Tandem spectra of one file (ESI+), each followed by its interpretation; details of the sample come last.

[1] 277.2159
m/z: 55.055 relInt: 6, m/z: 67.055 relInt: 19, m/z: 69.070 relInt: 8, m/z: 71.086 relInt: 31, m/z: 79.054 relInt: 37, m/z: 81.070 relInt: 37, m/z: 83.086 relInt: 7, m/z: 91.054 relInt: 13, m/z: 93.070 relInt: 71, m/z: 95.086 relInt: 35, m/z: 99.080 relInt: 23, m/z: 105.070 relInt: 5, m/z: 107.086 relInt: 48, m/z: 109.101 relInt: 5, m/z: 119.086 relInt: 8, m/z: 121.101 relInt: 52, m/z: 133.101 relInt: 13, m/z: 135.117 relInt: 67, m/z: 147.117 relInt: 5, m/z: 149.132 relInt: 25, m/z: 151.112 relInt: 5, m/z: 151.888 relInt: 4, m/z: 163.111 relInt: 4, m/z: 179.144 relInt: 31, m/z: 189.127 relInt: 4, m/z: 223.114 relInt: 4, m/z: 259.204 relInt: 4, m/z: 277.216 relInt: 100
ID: Composition C18H29O2+; not identified further. May be an in-source fragment. Confidence 1.00. Observed at 7.5 min.

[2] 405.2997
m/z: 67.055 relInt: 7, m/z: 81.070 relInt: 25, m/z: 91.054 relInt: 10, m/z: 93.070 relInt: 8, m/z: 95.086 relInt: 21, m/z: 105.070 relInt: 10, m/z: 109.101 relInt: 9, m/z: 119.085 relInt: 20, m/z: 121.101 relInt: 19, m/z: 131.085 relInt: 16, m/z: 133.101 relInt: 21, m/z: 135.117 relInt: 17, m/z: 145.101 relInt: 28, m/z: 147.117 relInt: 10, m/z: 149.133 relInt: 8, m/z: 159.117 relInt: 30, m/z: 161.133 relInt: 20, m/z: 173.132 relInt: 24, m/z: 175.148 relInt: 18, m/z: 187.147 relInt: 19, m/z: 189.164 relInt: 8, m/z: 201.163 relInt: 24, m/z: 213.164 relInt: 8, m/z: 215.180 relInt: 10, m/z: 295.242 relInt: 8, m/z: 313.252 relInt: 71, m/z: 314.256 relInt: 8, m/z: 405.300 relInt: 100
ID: Composition C25H41O4+; not identified further. Confidence 1.00. Observed at 7.5 min.

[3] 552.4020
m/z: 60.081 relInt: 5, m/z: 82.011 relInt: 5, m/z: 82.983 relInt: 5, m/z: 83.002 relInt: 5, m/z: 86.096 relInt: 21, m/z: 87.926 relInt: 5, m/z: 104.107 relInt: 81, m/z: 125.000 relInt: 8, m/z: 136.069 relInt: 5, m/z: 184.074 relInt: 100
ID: Lipid: LPC 20:0 (C28H58NO7P, [M+H]+). The spectrum gives chain length, not branching or attachment site. Observed at 7.5 min.

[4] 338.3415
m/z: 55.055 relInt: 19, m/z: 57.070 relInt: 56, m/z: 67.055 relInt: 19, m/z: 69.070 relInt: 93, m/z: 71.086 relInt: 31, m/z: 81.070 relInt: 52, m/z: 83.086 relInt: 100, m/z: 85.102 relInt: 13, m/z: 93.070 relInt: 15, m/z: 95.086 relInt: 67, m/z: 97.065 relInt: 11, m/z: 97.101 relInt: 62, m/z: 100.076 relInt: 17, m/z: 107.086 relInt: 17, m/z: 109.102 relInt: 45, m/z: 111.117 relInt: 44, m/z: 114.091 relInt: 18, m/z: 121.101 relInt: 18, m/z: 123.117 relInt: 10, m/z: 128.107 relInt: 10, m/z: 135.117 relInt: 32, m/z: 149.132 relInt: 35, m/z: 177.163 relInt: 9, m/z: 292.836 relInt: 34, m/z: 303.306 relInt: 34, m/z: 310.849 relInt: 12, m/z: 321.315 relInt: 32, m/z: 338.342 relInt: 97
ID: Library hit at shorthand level: FA 22:1 amide | C22H43NO | [M+H]+. Double-bond position and branching are not determined. Observed at 7.6 min.

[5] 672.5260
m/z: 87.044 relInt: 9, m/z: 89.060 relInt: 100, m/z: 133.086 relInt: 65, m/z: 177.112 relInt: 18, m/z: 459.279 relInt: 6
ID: Ion C34H74NO11+, likely [M+NH4]+ of C34H70O11; structure open. Confidence 0.92. Observed at 7.7 min.
Ranked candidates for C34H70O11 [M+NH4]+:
  0.28 CCCCCCCCCCCCCCOCCOCCOCCOCCOCCOCCOCCOCCOCCOCCO
  0.05 CCCCCCCCCCCCC(C)OCCOCCOCCOCCOCCOCCOCCOCCOCCOCCO (in silico)
  0.67 other

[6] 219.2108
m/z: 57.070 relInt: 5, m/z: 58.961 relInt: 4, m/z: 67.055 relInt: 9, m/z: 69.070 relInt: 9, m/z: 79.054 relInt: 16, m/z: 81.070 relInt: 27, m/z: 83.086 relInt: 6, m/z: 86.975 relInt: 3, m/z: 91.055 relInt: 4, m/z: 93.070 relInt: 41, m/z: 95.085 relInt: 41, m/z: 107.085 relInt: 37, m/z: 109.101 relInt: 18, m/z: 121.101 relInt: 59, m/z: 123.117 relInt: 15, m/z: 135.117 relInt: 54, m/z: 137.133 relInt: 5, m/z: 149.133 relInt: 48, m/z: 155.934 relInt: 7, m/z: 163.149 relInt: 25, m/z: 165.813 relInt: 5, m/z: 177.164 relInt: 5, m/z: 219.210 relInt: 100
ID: Composition C16H27+; not identified further. Confidence 1.00. Observed at 7.7 min.

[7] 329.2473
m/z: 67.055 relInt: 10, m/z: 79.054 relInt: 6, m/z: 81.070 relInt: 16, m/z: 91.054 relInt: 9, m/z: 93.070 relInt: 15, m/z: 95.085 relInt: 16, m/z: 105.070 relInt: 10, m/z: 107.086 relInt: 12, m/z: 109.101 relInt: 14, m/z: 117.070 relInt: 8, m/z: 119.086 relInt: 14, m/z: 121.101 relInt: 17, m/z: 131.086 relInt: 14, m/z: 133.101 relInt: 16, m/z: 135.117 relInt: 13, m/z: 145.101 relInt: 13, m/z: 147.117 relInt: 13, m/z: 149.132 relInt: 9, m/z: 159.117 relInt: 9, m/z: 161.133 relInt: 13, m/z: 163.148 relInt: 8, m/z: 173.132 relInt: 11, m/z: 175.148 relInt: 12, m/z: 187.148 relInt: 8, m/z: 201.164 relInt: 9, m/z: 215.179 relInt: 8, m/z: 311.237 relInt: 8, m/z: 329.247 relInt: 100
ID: Composition C22H33O2+; not identified further. Class: Fatty Acyls. Confidence 1.00. Observed at 7.7 min.

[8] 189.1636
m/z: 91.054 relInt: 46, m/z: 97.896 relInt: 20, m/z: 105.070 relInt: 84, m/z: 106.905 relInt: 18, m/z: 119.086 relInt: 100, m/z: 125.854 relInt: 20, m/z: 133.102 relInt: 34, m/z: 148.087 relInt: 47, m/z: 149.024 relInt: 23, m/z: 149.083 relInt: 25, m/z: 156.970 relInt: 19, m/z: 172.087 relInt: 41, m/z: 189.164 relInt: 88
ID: Composition C14H21+; not identified further. Confidence 1.00. Observed at 7.8 min.

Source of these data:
Source: Mus musculus
Mass spectrometer: Q Exactive
Preparation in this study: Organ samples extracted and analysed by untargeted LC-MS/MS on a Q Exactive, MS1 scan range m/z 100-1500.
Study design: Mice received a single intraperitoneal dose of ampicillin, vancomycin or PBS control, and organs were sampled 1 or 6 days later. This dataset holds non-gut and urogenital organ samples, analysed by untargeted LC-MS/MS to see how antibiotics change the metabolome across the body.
Run details: material: lung; sex: female
Title: ABX 3D Mouse Plates 22-28
Accession: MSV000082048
